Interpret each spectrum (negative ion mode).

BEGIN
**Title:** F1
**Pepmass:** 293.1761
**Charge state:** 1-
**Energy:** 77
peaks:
• 173.0255	11
• 220.1474	50 [C14H20O2-•]
• 221.1550	100 [C14H21O2- loss of C3H4O2]
• 236.1055	60 [C13H16O4-•]
END
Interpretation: Likely formula C17H26O4 ([M-H]-, ion C17H25O4-). Elutes at 764 s.
Possible structures for C17H26O4 [M-H]- (probability): CC(C)(C)C1=CC(O)(CCC(=O)O)C=C(C(C)(C)C)C1=O (0.36); CCOC(=O)C1=CC(O)(C(C)(C)C)C(=O)C(C(C)(C)C)=C1 (0.04); (3,5-ditert-butyl-4-hydroxyphenyl) 3-hydroxypropanoate, CC(C)(C)c1cc(OC(=O)CCO)cc(C(C)(C)C)c1O (0.04); something else (0.56)

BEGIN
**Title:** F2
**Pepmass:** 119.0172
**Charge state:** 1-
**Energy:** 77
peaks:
• 59.9675	7
• 60.9752	8 [CHOS- loss of C3H6O]
• 76.9702	69 [CHO2S- loss of C3H6]
• 94.9085	5
• 101.0067	10 [C4H5OS- loss of H2O]
• 119.0171	100 [precursor]
END
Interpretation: Ion formula probably C4H7O2S-. Class: Sulfonyls. Elutes at 764 s.

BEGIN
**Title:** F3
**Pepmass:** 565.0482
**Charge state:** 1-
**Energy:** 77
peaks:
• 78.9592	100 [O3P-]
• 96.9698	20 [H2O4P-]
• 111.0202	4 [C4H3N2O2-]
• 138.9806	2 [C2H4O5P-]
• 150.9807	2 [C3H4O5P-]
• 158.9258	9
• 211.0014	5 [C5H8O7P-]
• 241.0120	8 [C6H10O8P-]
• 272.9571	6 [C5H7O9P2-]
• 280.0233	2 [C8H11NO8P-]
• 320.9783	4 [C6H11O11P2-]
• 323.0290	45 [C9H12N2O9P-]
• 384.9852	8 [C9H11N2O11P2-]
• 402.9939	2
END
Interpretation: Neutral formula C15H24N2O17P2 ([M-H]-); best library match Uridine diphosphate glucose, SMILES O=c1ccn(C2OC(COP(=O)(O)OP(=O)(O)OC3OC(CO)C(O)C(O)C3O)C(O)C2O)c(=O)[nH]1. Stereochemistry is not determined. (Pyrimidine nucleotides). Elutes at 765 s.

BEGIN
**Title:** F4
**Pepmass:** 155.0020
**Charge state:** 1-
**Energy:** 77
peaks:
• 75.0089	81 [C2H3O3- loss of CH4O2S]
• 96.9602	100 [HO4S- loss of C3H6O]
• 131.9347	66
END
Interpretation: The ion is C3H7O5S-. Elutes at 765 s.

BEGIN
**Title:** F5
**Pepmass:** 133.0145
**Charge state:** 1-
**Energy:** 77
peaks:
• 43.0190	16 [C2H3O- loss of C2H2O4]
• 71.0138	58 [C3H3O2- loss of CH2O3]
• 72.9931	16 [C2HO3- loss of C2H4O2]
• 76.0858	10
• 89.0247	13 [C3H5O3- loss of CO2]
• 91.0301	15
• 115.0039	100 [C4H3O4- loss of H2O]
• 133.0146	42 [precursor]
END
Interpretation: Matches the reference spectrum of Malic acid. Formula C4H6O5, ion [M-H]-, structure O=C(O)CC(O)C(=O)O. (Organic acids and derivatives / Hydroxy acids and derivatives). Elutes at 765 s.

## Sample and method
MS platform: Thermo Orbitrap Exploris 240
Run type: pooled QC
This injection: material: Bacterial cells
Title: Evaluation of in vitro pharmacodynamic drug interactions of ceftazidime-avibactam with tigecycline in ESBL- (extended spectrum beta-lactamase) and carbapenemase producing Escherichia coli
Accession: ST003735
